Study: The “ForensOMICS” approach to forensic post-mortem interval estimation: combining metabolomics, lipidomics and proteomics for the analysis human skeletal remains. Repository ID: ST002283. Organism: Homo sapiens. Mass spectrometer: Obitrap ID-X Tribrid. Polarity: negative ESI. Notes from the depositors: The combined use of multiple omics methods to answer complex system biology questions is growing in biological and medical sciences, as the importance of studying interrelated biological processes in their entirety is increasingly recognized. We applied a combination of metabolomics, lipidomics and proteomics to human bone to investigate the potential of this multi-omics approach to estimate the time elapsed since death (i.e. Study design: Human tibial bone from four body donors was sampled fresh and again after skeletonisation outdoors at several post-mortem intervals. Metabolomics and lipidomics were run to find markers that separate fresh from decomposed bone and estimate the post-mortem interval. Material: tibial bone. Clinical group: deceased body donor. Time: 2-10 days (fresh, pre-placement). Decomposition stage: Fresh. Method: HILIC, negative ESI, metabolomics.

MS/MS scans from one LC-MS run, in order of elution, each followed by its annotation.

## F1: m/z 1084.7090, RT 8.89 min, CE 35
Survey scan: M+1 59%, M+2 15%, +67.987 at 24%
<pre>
112.985 (rel. int. 407) [C2H2NaO4-]
115.019 (rel. int. 129)
131.000 (rel. int. 124)
159.845 (rel. int. 168)
182.903 (rel. int. 138)
237.892 (rel. int. 157)
296.903 (rel. int. 205)
374.789 (rel. int. 176)
400.006 (rel. int. 193)
460.277 (rel. int. 179) [C25H41NaO6-•]
646.879 (rel. int. 205)
970.716 (rel. int. 999) [C54H100NO13-]
</pre>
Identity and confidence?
Composition C56H103NNaO17-; not identified further. This ion alone may not settle the call.

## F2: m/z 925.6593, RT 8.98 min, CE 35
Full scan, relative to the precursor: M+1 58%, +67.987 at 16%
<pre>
112.985 (rel. int. 999) [C2H2NaO4-]
168.042 (rel. int. 70)
797.651 (rel. int. 917) [C46H90N2O6P-]
797.738 (rel. int. 25)
819.578 (rel. int. 24)
857.672 (rel. int. 46) [C48H94N2O8P- (loss of CHNaO2)]
865.640 (rel. int. 21)
</pre>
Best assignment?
Composition C49H95N2NaO10P-; not identified further. This ion alone may not settle the call.

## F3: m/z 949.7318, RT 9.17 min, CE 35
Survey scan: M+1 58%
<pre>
135.952 (rel. int. 83)
137.096 (rel. int. 80) [C9H13O-]
155.107 (rel. int. 323) [C9H15O2-]
186.816 (rel. int. 95)
191.178 (rel. int. 87)
199.121 (rel. int. 79)
209.117 (rel. int. 144) [C12H17O3-]
226.201 (rel. int. 88)
255.232 (rel. int. 796) [C16H31O2-]
281.247 (rel. int. 999) [C18H33O2-]
291.195 (rel. int. 259) [C18H27O3-]
309.205 (rel. int. 260) [C18H29O4-]
359.438 (rel. int. 96)
364.204 (rel. int. 100)
489.760 (rel. int. 113)
621.475 (rel. int. 98)
637.313 (rel. int. 109)
644.962 (rel. int. 119)
753.374 (rel. int. 118)
885.710 (rel. int. 196)
903.730 (rel. int. 148)
</pre>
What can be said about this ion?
Composition C56H101O11-; not identified further. Class: Glycerolipids.

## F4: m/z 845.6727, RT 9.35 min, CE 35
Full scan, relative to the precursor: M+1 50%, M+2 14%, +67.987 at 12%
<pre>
168.042 (rel. int. 139) [C4H11NO4P-]
785.651 (rel. int. 999) [C45H90N2O6P- (loss of C2H4O2)]
</pre>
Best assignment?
[M+HCOO]- of SM 41:1;O2, C46H93N2O6P.

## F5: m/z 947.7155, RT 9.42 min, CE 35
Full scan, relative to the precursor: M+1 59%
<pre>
164.020 (rel. int. 68)
248.820 (rel. int. 86)
255.231 (rel. int. 820) [C16H31O2-]
281.247 (rel. int. 999) [C18H33O2-]
289.179 (rel. int. 242) [C18H25O3-]
307.189 (rel. int. 281) [C18H27O4-]
540.094 (rel. int. 93)
627.332 (rel. int. 86)
710.253 (rel. int. 91)
883.700 (rel. int. 532) [C55H95O8- (loss of CH2O2 + H2O)]
888.526 (rel. int. 94)
901.711 (rel. int. 361) [C55H97O9- (loss of CH2O2)]
</pre>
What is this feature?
Composition C56H99O11-; not identified further.

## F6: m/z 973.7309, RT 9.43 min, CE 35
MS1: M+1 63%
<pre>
172.875 (rel. int. 59)
255.232 (rel. int. 123) [C16H31O2-]
267.293 (rel. int. 66)
281.247 (rel. int. 999) [C18H33O2-]
283.264 (rel. int. 75)
289.180 (rel. int. 132) [C18H25O3-]
307.188 (rel. int. 92)
335.040 (rel. int. 70) [C15H11O9-]
629.936 (rel. int. 85)
645.470 (rel. int. 188) [C39H65O7-]
688.490 (rel. int. 97)
777.549 (rel. int. 139) [C45H77O10-]
794.562 (rel. int. 115)
795.560 (rel. int. 462) [C45H79O11-]
838.288 (rel. int. 79)
843.073 (rel. int. 78)
909.714 (rel. int. 333) [C57H97O8- (loss of CH2O2 + H2O)]
927.724 (rel. int. 334) [C57H99O9- (loss of CH2O2)]
936.130 (rel. int. 75)
948.258 (rel. int. 87)
</pre>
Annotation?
Composition C58H101O11-; not identified further.

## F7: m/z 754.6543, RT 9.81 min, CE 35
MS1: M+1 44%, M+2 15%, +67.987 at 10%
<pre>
365.377 (rel. int. 58)
393.372 (rel. int. 31) [C26H49O2-]
411.381 (rel. int. 34)
436.413 (rel. int. 29) [C28H54NO2-]
452.408 (rel. int. 25) [C28H54NO3-]
678.638 (rel. int. 51)
708.648 (rel. int. 999) [C44H86NO5- (loss of CH2O2)]
</pre>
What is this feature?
Tentative: Cer 44:1;O4 (C44H87NO5, [M+HCOO]-). Only the total of carbons and double bonds is known. Class: ceramide.

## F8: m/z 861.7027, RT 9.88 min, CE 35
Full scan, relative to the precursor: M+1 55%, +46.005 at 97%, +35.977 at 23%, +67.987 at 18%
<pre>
168.042 (rel. int. 128) [C4H11NO4P-]
801.682 (rel. int. 999) [C46H94N2O6P- (loss of C2H4O2)]
861.700 (rel. int. 22) [precursor]
</pre>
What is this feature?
[M+HCOO]- of SM 42:0;O2, C47H97N2O6P.

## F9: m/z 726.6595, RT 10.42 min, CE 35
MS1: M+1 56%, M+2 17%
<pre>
112.985 (rel. int. 49)
253.216 (rel. int. 31)
283.209 (rel. int. 27)
343.126 (rel. int. 30)
380.389 (rel. int. 31)
381.371 (rel. int. 66) [C25H49O2-]
394.403 (rel. int. 38)
407.176 (rel. int. 28)
422.399 (rel. int. 48) [C27H52NO2-]
424.414 (rel. int. 41) [C27H54NO2-]
436.415 (rel. int. 72) [C28H54NO2-]
438.430 (rel. int. 47) [C28H56NO2-]
440.230 (rel. int. 33)
450.431 (rel. int. 32)
500.134 (rel. int. 27)
680.653 (rel. int. 999) [C43H86NO4- (loss of CH2O2)]
689.174 (rel. int. 28)
691.602 (rel. int. 29)
</pre>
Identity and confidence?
Composition C44H88NO6-; not identified further. Class: Sphingolipids.

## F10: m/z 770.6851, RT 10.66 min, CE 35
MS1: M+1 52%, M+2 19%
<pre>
89.929 (rel. int. 30)
110.131 (rel. int. 35)
120.871 (rel. int. 38)
122.154 (rel. int. 39)
127.134 (rel. int. 43)
133.931 (rel. int. 41)
139.930 (rel. int. 39)
145.001 (rel. int. 42)
197.085 (rel. int. 58)
235.234 (rel. int. 65)
351.360 (rel. int. 64)
365.340 (rel. int. 63) [C24H45O2-]
370.360 (rel. int. 64)
724.680 (rel. int. 999) [C45H90NO5- (loss of CH2O2)]
736.208 (rel. int. 63)
</pre>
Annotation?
Composition C46H92NO7-; not identified further. Class: Sphingolipids.

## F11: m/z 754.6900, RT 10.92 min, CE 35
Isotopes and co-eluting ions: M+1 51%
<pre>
95.955 (rel. int. 38)
99.912 (rel. int. 40)
100.066 (rel. int. 39)
104.870 (rel. int. 37)
115.846 (rel. int. 39)
115.925 (rel. int. 45)
115.995 (rel. int. 37)
130.130 (rel. int. 55)
167.044 (rel. int. 56)
296.990 (rel. int. 64)
485.559 (rel. int. 79)
681.861 (rel. int. 77)
708.684 (rel. int. 999) [C45H90NO4- (loss of CH2O2)]
</pre>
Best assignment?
Composition C46H92NO6-; not identified further. Class: Sphingolipids.

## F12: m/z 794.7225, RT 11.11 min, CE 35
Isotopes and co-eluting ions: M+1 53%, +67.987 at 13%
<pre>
99.968 (rel. int. 56)
111.928 (rel. int. 62)
153.892 (rel. int. 95)
204.169 (rel. int. 84)
235.895 (rel. int. 110)
277.977 (rel. int. 101)
320.106 (rel. int. 97)
448.450 (rel. int. 238) [C30H58NO-]
548.692 (rel. int. 109)
584.750 (rel. int. 108)
698.136 (rel. int. 116)
718.706 (rel. int. 229) [C47H92NO3- (loss of C2H4O3)]
748.717 (rel. int. 999) [C48H94NO4- (loss of CH2O2)]
</pre>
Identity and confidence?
Composition C49H96NO6-; not identified further.

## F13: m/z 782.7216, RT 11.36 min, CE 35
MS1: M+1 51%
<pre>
98.039 (rel. int. 40)
157.091 (rel. int. 54)
200.015 (rel. int. 63)
213.152 (rel. int. 61)
287.285 (rel. int. 69)
292.880 (rel. int. 66)
323.293 (rel. int. 75) [C21H39O2-]
415.687 (rel. int. 83)
422.398 (rel. int. 96) [C27H52NO2-]
436.414 (rel. int. 116) [C28H54NO2-]
472.482 (rel. int. 71)
629.584 (rel. int. 79)
680.188 (rel. int. 88)
736.716 (rel. int. 999) [C47H94NO4- (loss of CH2O2)]
</pre>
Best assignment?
Composition C48H96NO6-; not identified further. Class: Sphingolipids.
